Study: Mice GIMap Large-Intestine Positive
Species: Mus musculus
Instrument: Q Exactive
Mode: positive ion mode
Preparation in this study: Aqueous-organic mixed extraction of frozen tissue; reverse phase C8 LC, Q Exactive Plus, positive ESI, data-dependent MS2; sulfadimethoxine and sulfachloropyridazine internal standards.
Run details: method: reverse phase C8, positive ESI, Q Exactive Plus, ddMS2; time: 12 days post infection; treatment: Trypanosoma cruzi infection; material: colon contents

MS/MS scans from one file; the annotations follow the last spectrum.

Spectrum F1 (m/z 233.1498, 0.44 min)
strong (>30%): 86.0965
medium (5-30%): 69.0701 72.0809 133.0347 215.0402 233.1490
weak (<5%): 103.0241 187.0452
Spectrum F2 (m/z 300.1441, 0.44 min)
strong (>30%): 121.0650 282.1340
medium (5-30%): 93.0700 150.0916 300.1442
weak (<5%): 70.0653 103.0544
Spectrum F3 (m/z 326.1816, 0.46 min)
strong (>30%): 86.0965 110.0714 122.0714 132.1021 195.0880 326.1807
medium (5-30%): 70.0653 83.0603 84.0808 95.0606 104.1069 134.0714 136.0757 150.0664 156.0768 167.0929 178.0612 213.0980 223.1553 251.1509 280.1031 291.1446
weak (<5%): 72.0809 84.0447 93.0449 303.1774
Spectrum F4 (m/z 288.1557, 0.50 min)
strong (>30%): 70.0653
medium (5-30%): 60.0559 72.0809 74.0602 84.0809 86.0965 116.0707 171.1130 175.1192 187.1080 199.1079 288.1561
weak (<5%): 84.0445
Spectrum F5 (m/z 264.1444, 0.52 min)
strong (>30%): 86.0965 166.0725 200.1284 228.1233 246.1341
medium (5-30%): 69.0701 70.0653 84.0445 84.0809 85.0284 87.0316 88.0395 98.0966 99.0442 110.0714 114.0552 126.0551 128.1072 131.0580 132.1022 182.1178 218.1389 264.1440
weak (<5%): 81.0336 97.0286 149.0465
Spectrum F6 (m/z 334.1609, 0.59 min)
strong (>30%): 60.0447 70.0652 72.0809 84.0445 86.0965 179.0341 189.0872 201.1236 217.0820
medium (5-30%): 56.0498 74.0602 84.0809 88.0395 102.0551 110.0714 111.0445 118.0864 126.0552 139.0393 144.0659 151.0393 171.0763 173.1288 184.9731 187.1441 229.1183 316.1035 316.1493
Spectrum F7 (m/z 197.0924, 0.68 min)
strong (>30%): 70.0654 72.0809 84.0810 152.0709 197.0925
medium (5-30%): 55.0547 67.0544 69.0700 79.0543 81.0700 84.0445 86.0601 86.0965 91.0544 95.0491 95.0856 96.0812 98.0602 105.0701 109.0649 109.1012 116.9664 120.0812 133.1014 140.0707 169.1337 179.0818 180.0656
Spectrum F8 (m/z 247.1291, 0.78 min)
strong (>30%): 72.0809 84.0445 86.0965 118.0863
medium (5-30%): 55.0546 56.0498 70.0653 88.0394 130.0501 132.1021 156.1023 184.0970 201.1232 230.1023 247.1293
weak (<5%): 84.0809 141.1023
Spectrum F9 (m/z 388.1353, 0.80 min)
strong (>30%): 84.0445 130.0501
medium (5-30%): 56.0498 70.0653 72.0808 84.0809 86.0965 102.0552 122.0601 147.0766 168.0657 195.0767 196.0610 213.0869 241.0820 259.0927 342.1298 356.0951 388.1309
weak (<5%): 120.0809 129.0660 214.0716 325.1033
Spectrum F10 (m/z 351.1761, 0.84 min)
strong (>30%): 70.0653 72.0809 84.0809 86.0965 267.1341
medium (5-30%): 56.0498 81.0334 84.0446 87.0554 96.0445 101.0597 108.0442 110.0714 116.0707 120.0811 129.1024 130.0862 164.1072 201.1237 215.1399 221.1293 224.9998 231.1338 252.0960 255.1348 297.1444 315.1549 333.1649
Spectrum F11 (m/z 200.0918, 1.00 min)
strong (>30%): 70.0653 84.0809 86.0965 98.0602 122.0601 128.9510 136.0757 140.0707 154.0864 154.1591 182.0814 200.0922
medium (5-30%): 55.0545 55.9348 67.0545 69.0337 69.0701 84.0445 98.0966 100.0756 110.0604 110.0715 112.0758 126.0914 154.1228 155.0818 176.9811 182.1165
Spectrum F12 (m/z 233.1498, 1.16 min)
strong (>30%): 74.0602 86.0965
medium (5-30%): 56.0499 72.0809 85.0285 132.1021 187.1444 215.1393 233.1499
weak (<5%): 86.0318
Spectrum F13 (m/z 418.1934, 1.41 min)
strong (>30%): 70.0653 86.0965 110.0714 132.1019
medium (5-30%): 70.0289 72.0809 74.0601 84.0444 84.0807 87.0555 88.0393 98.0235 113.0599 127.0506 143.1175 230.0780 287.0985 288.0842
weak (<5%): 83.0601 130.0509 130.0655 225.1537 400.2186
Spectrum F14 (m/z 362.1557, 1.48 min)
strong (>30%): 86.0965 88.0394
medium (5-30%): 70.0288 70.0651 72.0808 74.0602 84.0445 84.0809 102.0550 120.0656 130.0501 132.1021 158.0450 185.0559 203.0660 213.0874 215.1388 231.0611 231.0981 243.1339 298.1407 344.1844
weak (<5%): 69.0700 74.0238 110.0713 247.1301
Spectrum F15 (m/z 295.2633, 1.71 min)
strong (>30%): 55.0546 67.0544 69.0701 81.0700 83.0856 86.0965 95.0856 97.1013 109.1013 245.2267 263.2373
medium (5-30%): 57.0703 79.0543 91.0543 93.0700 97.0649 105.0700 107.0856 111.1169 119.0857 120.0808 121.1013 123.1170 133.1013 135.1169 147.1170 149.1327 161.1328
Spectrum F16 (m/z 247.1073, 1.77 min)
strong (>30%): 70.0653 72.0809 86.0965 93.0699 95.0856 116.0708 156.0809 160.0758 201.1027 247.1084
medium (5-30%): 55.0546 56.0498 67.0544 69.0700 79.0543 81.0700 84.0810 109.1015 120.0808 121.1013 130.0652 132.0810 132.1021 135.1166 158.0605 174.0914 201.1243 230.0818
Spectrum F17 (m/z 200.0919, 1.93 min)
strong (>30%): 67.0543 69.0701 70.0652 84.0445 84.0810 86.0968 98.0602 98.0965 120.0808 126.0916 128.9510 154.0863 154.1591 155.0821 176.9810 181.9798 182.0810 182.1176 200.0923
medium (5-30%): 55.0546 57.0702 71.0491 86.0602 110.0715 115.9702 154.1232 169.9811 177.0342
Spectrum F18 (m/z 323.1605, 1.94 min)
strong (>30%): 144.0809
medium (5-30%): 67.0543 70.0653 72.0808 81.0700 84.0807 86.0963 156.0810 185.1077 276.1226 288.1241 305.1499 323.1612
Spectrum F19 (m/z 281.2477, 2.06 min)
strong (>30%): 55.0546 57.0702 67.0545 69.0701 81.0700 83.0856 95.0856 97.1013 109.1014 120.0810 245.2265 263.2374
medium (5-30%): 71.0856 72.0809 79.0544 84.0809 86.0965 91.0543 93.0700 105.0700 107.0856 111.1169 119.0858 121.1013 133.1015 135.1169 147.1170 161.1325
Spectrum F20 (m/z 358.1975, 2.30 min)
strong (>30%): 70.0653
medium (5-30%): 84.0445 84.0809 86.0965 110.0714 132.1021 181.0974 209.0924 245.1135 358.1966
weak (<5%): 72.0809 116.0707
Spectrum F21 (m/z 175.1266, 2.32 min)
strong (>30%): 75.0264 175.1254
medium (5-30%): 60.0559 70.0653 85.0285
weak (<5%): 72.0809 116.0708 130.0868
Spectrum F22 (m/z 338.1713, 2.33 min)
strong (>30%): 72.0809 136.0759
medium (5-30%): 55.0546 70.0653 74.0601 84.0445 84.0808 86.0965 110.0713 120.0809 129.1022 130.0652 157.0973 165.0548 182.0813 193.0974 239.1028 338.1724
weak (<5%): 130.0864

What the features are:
F1 (233.1498): Ion C10H21N2O4+, likely [M+H]+ of C10H20N2O4; structure open.
Candidates for C10H20N2O4 [M+H]+, with the chance of each: Ile-Thr, CCC(C)C(N)C(=O)NC(C(=O)O)C(C)O, p=15% | CCC(C)C(NC(=O)C(N)CCO)C(=O)O (in silico), p=3% | other, p=82%
Peaks: 233.1490 C10H21N2O4+ precursor | 86.0965 C5H12N+ | 72.0809 C4H10N+ | 69.0701 C5H9+
F2 (300.1441): Level 3: related to the [M+H]+ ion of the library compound, O=C(O)C(O)C(O)C(O)C(O)CNCCc1ccc(O)cc1, with -O (-15.9949 Da). 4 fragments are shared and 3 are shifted. Ion C14H22NO6+, neutral C14H21NO6. The formula is firmer than the structure.
Peaks: 300.1442 C14H22NO6+ precursor | 282.1340 C14H20NO5+ (H2O lost) | 150.0916 C9H12NO+ | 121.0650 C8H9O+ | 93.0700 C7H9+
F3 (326.1816): Ion C14H24N5O4+, likely [M+H]+ of C14H23N5O4; structure open. Class: Polypeptides.
Peaks: 326.1807 C14H24N5O4+ precursor | 291.1446 C14H19N4O3+ (H2O + NH3 lost) | 251.1509 C12H19N4O2+ (C2H5NO2 lost) | 223.1553 C11H19N4O+ | 213.0980 C8H13N4O3+ | 195.0880 C8H11N4O2+ | 178.0612 C8H8N3O2+ | 167.0929 C7H11N4O+ | 156.0768 C6H10N3O2+ | 150.0664 C7H8N3O+ | 136.0757 C8H10NO+ | 134.0714 C7H8N3+ | 132.1021 C6H14NO2+ | 122.0714 C6H8N3+ | 110.0714 C5H8N3+ | 104.1069 C5H14NO+ | 95.0606 C5H7N2+ | 93.0449 C5H5N2+ | 86.0965 C5H12N+ | 84.0808 C5H10N+ | 84.0447 C4H6NO+ | 83.0603 C4H7N2+ | 72.0809 C4H10N+ | 70.0653 C4H8N+
F4 (288.1557): Ion C12H22N3O5+, likely [M+H]+ of C12H21N3O5; structure open. Estimated probability 0.99.
Peaks: 288.1561 C12H22N3O5+ precursor | 199.1079 C9H15N2O3+ (C3H7NO2 lost) | 187.1080 C8H15N2O3+ | 171.1130 C8H15N2O2+ | 116.0707 C5H10NO2+ | 86.0965 C5H12N+ | 84.0809 C5H10N+ | 84.0445 C4H6NO+ | 74.0602 C3H8NO+ | 72.0809 C4H10N+ | 70.0653 C4H8N+
F5 (264.1444): Ion C11H22NO6+, likely [M+H]+ of C11H21NO6; structure open. Estimated probability 0.97.
Candidates for C11H21NO6 [M+H]+, with the chance of each: CC(C)CC(NCC(=O)C(O)C(O)CO)C(=O)O, p=42% | CC(C)CC(NCC1(O)OCC(O)C1O)C(=O)O (in silico), p=6% | CCC(C)C(NCC(=O)C(O)C(O)CO)C(=O)O, p=4% | other, p=48%
Peaks: 264.1440 C11H22NO6+ precursor | 246.1341 C11H20NO5+ (H2O lost) | 228.1233 C11H18NO4+ (2 H2O lost) | 218.1389 C10H20NO4+ (CH2O2 lost) | 200.1284 C10H18NO3+ (CH2O2 + H2O lost) | 182.1178 C10H16NO2+ (CH6O4 lost) | 132.1022 C6H14NO2+ | 128.1072 C7H14NO+ | 126.0551 C6H8NO2+ | 114.0552 C5H8NO2+ | 99.0442 C5H7O2+ | 98.0966 C6H12N+ | 97.0286 C5H5O2+ | 88.0395 C3H6NO2+ | 86.0965 C5H12N+ | 85.0284 C4H5O2+ | 84.0809 C5H10N+ | 84.0445 C4H6NO+ | 81.0336 C5H5O+ | 70.0653 C4H8N+ | 69.0701 C5H9+
F6 (334.1609): Ion C13H24N3O7+, likely [M+H]+ of C13H23N3O7; structure open.
Candidates for C13H23N3O7 [M+H]+, with the chance of each: Ser-Glu-Val, CC(C)C(NC(=O)C(CCC(=O)O)NC(=O)C(N)CO)C(=O)O, p=11% | Glu-Val-Ser, CC(C)C(NC(=O)C(N)CCC(=O)O)C(=O)NC(CO)C(=O)O, p=3% | other, p=86%
Peaks: 229.1183 C10H17N2O4+ | 217.0820 C8H13N2O5+ | 201.1236 C9H17N2O3+ | 189.0872 C7H13N2O4+ | 187.1441 C9H19N2O2+ | 179.0341 C9H7O4+ | 173.1288 C8H17N2O2+ | 171.0763 C7H11N2O3+ | 151.0393 C8H7O3+ | 144.0659 C6H10NO3+ | 139.0393 C7H7O3+ | 126.0552 C6H8NO2+ | 118.0864 C5H12NO2+ | 111.0445 C6H7O2+ | 110.0714 C5H8N3+ | 102.0551 C4H8NO2+ | 88.0395 C3H6NO2+ | 86.0965 C5H12N+ | 84.0809 C5H10N+ | 84.0445 C4H6NO+ | 74.0602 C3H8NO+ | 72.0809 C4H10N+ | 70.0652 C4H8N+ | 60.0447 C2H6NO+ | 56.0498 C3H6N+
F7 (197.0924): Composition C9H13N2O3+; not identified further.
Peaks: 197.0925 C9H13N2O3+ precursor | 180.0656 C9H10NO3+ (NH3 lost) | 179.0818 C9H11N2O2+ (H2O lost) | 152.0709 C8H10NO2+ (CH3NO lost) | 140.0707 C7H10NO2+ (C2H3NO lost) | 120.0812 C8H10N+ (CH3NO3 lost) | 109.1012 C8H13+ (CN2O3 lost) | 109.0649 C7H9O+ (C2H4N2O2 lost) | 105.0701 C8H9+ (CH4N2O3 lost) | 98.0602 C5H8NO+ (C4H5NO2 lost) | 96.0812 C6H10N+ | 95.0856 C7H11+ | 95.0491 C6H7O+ | 91.0544 C7H7+ | 86.0601 C4H8NO+ | 84.0810 C5H10N+ | 84.0445 C4H6NO+ | 81.0700 C6H9+ | 79.0543 C6H7+ | 72.0809 C4H10N+ | 70.0654 C4H8N+ | 69.0700 C5H9+ | 67.0544 C5H7+ | 55.0547 C4H7+
F8 (247.1291): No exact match. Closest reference: gamma-Glutamylleucine, CC(C)CC(N=C(O)CCC(N)C(=O)O)C(=O)O ([M+H]+ 261.1445), shifted by -14.0157 (-CH2). (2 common, 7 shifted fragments) Formula C10H18N2O5, [M+H]+. The formula is firmer than the structure.
Peaks: 247.1293 C10H19N2O5+ precursor | 230.1023 C10H16NO5+ (NH3 lost) | 184.0970 C9H14NO3+ (CH5NO2 lost) | 156.1023 C8H14NO2+ (C2H5NO3 lost) | 132.1021 C6H14NO2+ | 130.0501 C5H8NO3+ | 118.0863 C5H12NO2+ | 88.0394 C3H6NO2+ | 86.0965 C5H12N+ | 84.0445 C4H6NO+ | 72.0809 C4H10N+ | 56.0498 C3H6N+
F9 (388.1353): Composition C15H22N3O9+; not identified further. Estimated probability 0.93.
Peaks: 388.1309 C15H22N3O9+ precursor | 342.1298 C14H20N3O7+ (CH2O2 lost) | 325.1033 C14H17N2O7+ (CH5NO2 lost) | 259.0927 C10H15N2O6+ | 241.0820 C10H13N2O5+ | 214.0716 C9H12NO5+ | 213.0869 C9H13N2O4+ | 196.0610 C9H10NO4+ | 195.0767 C9H11N2O3+ | 168.0657 C8H10NO3+ | 147.0766 C5H11N2O3+ | 130.0501 C5H8NO3+ | 129.0660 C5H9N2O2+ | 122.0601 C7H8NO+ | 120.0809 C8H10N+ | 102.0552 C4H8NO2+ | 86.0965 C5H12N+ | 84.0809 C5H10N+ | 84.0445 C4H6NO+ | 72.0808 C4H10N+ | 70.0653 C4H8N+ | 56.0498 C3H6N+
F10 (351.1761): Ion C14H27N2O8+; neutral C14H26N2O8, RDBE 3; structure open.
Peaks: 333.1649 C14H25N2O7+ (H2O lost) | 315.1549 C14H23N2O6+ (2 H2O lost) | 297.1444 C14H21N2O5+ (3 H2O lost) | 267.1341 C13H19N2O4+ (CH8O4 lost) | 255.1348 C12H19N2O4+ (C2H8O4 lost) | 231.1338 C10H19N2O4+ | 221.1293 C12H17N2O2+ | 215.1399 C10H19N2O3+ | 201.1237 C9H17N2O3+ | 164.1072 C10H14NO+ | 130.0862 C6H12NO2+ | 129.1024 C6H13N2O+ | 120.0811 C8H10N+ | 116.0707 C5H10NO2+ | 108.0442 C6H6NO+ | 101.0597 C5H9O2+ | 96.0445 C5H6NO+ | 87.0554 C3H7N2O+ | 86.0965 C5H12N+ | 84.0809 C5H10N+ | 84.0446 C4H6NO+ | 81.0334 C5H5O+ | 72.0809 C4H10N+ | 70.0653 C4H8N+ | 56.0498 C3H6N+
F11 (200.0918): Composition C9H14NO4+; not identified further. Estimated probability 0.98.
Peaks: 200.0922 C9H14NO4+ precursor | 182.0814 C9H12NO3+ (H2O lost) | 154.0864 C8H12NO2+ (CH2O2 lost) | 140.0707 C7H10NO2+ (C2H4O2 lost) | 136.0757 C8H10NO+ (CH2O2 + H2O lost) | 126.0914 C7H12NO+ (C2H2O3 lost) | 122.0601 C7H8NO+ (C2H6O3 lost) | 112.0758 C6H10NO+ (C3H4O3 lost) | 110.0604 C6H8NO+ (C3H6O3 lost) | 100.0756 C5H10NO+ | 98.0966 C6H12N+ | 98.0602 C5H8NO+ | 86.0965 C5H12N+ | 84.0809 C5H10N+ | 84.0445 C4H6NO+ | 70.0653 C4H8N+ | 69.0701 C5H9+ | 69.0337 C4H5O+ | 67.0545 C5H7+ | 55.0545 C4H7+
F12 (233.1498): Composition C10H21N2O4+; not identified further. Estimated probability 1.00.
Peaks: 233.1499 C10H21N2O4+ precursor | 215.1393 C10H19N2O3+ (H2O lost) | 187.1444 C9H19N2O2+ (CH2O2 lost) | 132.1021 C6H14NO2+ | 86.0965 C5H12N+ | 85.0285 C4H5O2+ | 74.0602 C3H8NO+ | 72.0809 C4H10N+ | 56.0499 C3H6N+
F13 (418.1934): Ion C16H28N5O8+, likely [M+H]+ of C16H27N5O8; structure open.
Peaks: 287.0985 C10H15N4O6+ | 230.0780 C8H12N3O5+ | 143.1175 C7H15N2O+ | 132.1019 C6H14NO2+ | 130.0655 C9H8N+ | 130.0509 C5H8NO3+ | 127.0506 C5H7N2O2+ | 113.0599 C6H9O2+ | 110.0714 C5H8N3+ | 98.0235 C4H4NO2+ | 88.0393 C3H6NO2+ | 87.0555 C3H7N2O+ | 86.0965 C5H12N+ | 84.0807 C5H10N+ | 84.0444 C4H6NO+ | 83.0601 C4H7N2+ | 74.0601 C3H8NO+ | 72.0809 C4H10N+ | 70.0653 C4H8N+ | 70.0289 C3H4NO+
F14 (362.1557): Ion C14H24N3O8+, likely [M+H]+ of C14H23N3O8; structure open.
Candidates for C14H23N3O8 [M+H]+, with the chance of each: Asp-Asp-Ile, CCC(C)C(NC(=O)C(CC(=O)O)NC(=O)C(N)CC(=O)O)C(=O)O, p=12% | Asp-Asp-Leu, CC(C)CC(NC(=O)C(CC(=O)O)NC(=O)C(N)CC(=O)O)C(=O)O, p=11% | other, p=77%
Peaks: 298.1407 C13H20N3O5+ (CH2O2 + H2O lost) | 247.1301 C10H19N2O5+ | 243.1339 C11H19N2O4+ | 231.0981 C9H15N2O5+ | 231.0611 C8H11N2O6+ | 215.1388 C10H19N2O3+ | 213.0874 C9H13N2O4+ | 203.0660 C7H11N2O5+ | 185.0559 C7H9N2O4+ | 158.0450 C6H8NO4+ | 132.1021 C6H14NO2+ | 130.0501 C5H8NO3+ | 120.0656 C4H10NO3+ | 110.0713 C5H8N3+ | 102.0550 C4H8NO2+ | 88.0394 C3H6NO2+ | 86.0965 C5H12N+ | 84.0809 C5H10N+ | 84.0445 C4H6NO+ | 74.0602 C3H8NO+ | 74.0238 C2H4NO2+ | 72.0808 C4H10N+ | 70.0651 C4H8N+ | 70.0288 C3H4NO+ | 69.0700 C5H9+
F15 (295.2633): Precursor ion composition C19H35O2+; no structure assigned.
Peaks: 263.2373 C18H31O+ (CH4O lost) | 245.2267 C18H29+ (CH6O2 lost) | 161.1328 C12H17+ | 149.1327 C11H17+ | 147.1170 C11H15+ | 135.1169 C10H15+ | 133.1013 C10H13+ | 123.1170 C9H15+ | 121.1013 C9H13+ | 119.0857 C9H11+ | 111.1169 C8H15+ | 109.1013 C8H13+ | 107.0856 C8H11+ | 105.0700 C8H9+ | 97.1013 C7H13+ | 97.0649 C6H9O+ | 95.0856 C7H11+ | 93.0700 C7H9+ | 91.0543 C7H7+ | 83.0856 C6H11+ | 81.0700 C6H9+ | 79.0543 C6H7+ | 69.0701 C5H9+ | 67.0544 C5H7+ | 57.0703 C4H9+ | 55.0546 C4H7+
F16 (247.1073): Composition C13H15N2O3+; not identified further. Estimated probability 0.99.
Peaks: 247.1084 C13H15N2O3+ precursor | 230.0818 C13H12NO3+ (NH3 lost) | 201.1027 C12H13N2O+ (CH2O2 lost) | 174.0914 C11H12NO+ (C2H3NO2 lost) | 160.0758 C10H10NO+ (C3H5NO2 lost) | 158.0605 C10H8NO+ (C3H7NO2 lost) | 156.0809 C11H10N+ (C2H5NO3 lost) | 135.1166 C10H15+ | 132.0810 C9H10N+ | 130.0652 C9H8N+ | 121.1013 C9H13+ | 120.0808 C8H10N+ | 116.0708 C5H10NO2+ | 95.0856 C7H11+ | 93.0699 C7H9+ | 84.0810 C5H10N+ | 81.0700 C6H9+ | 79.0543 C6H7+ | 72.0809 C4H10N+ | 70.0653 C4H8N+ | 69.0700 C5H9+ | 67.0544 C5H7+ | 56.0498 C3H6N+ | 55.0546 C4H7+
F17 (200.0919): Composition C9H14NO4+; not identified further. Estimated probability 0.99.
Peaks: 200.0923 C9H14NO4+ precursor | 182.0810 C9H12NO3+ (H2O lost) | 154.0863 C8H12NO2+ (CH2O2 lost) | 126.0916 C7H12NO+ (C2H2O3 lost) | 120.0808 C8H10N+ (CH4O4 lost) | 98.0965 C6H12N+ | 98.0602 C5H8NO+ | 86.0968 C5H12N+ | 86.0602 C4H8NO+ | 84.0810 C5H10N+ | 84.0445 C4H6NO+ | 71.0491 C4H7O+ | 70.0652 C4H8N+ | 69.0701 C5H9+ | 67.0543 C5H7+ | 57.0702 C4H9+ | 55.0546 C4H7+
F18 (323.1605): Ion C16H23N2O5+, likely [M+H]+ of C16H22N2O5; structure open.
Peaks: 323.1612 C16H23N2O5+ precursor | 305.1499 C16H21N2O4+ (H2O lost) | 288.1241 C16H18NO4+ (H2O + NH3 lost) | 276.1226 C15H18NO4+ (CH5NO lost) | 185.1077 C12H13N2+ | 156.0810 C11H10N+ | 144.0809 C10H10N+ | 86.0963 C5H12N+ | 84.0807 C5H10N+ | 81.0700 C6H9+ | 72.0808 C4H10N+ | 70.0653 C4H8N+ | 67.0543 C5H7+
F19 (281.2477): Unassigned.
F20 (358.1975): Ion C16H28N3O6+, likely [M+H]+ of C16H27N3O6; structure open. Class: Carboxylic acids and derivatives.
Candidates for C16H27N3O6 [M+H]+, with the chance of each: Pro-Glu-Ile, CCC(C)C(NC(=O)C(CCC(=O)O)NC(=O)C1CCCN1)C(=O)O, p=12% | Glu-Ile-Pro, CCC(C)C(NC(=O)C(N)CCC(=O)O)C(=O)N1CCCC1C(=O)O, p=3% | other, p=85%
Peaks: 358.1966 C16H28N3O6+ precursor | 245.1135 C10H17N2O5+ | 209.0924 C10H13N2O3+ | 181.0974 C9H13N2O2+ | 132.1021 C6H14NO2+ | 116.0707 C5H10NO2+ | 110.0714 C5H8N3+ | 86.0965 C5H12N+ | 84.0809 C5H10N+ | 84.0445 C4H6NO+ | 72.0809 C4H10N+ | 70.0653 C4H8N+
F21 (175.1266): Ion C8H19N2S+, likely [M+H]+ of C8H18N2S; structure open.
Peaks: 175.1254 C8H19N2S+ precursor | 75.0264 C3H7S+ | 72.0809 C4H10N+ | 70.0653 C4H8N+
F22 (338.1713): Ion C16H24N3O5+, likely [M+H]+ of C16H23N3O5; structure open.
Candidates for C16H23N3O5 [M+H]+, with the chance of each: Val-Gly-Tyr, CC(C)C(N)C(=O)NCC(=O)NC(Cc1ccc(O)cc1)C(=O)O, p=47% | Gly-Val-Tyr, CC(C)C(NC(=O)CN)C(=O)NC(Cc1ccc(O)cc1)C(=O)O, p=7% | other, p=46%
Peaks: 338.1724 C16H24N3O5+ precursor | 239.1028 C11H15N2O4+ (C5H9NO lost) | 193.0974 C10H13N2O2+ | 182.0813 C9H12NO3+ | 165.0548 C9H9O3+ | 157.0973 C7H13N2O2+ | 136.0759 C8H10NO+ | 130.0864 C6H12NO2+ | 130.0652 C9H8N+ | 129.1022 C6H13N2O+ | 120.0809 C8H10N+ | 110.0713 C5H8N3+ | 86.0965 C5H12N+ | 84.0808 C5H10N+ | 84.0445 C4H6NO+ | 74.0601 C3H8NO+ | 72.0809 C4H10N+ | 70.0653 C4H8N+ | 55.0546 C4H7+
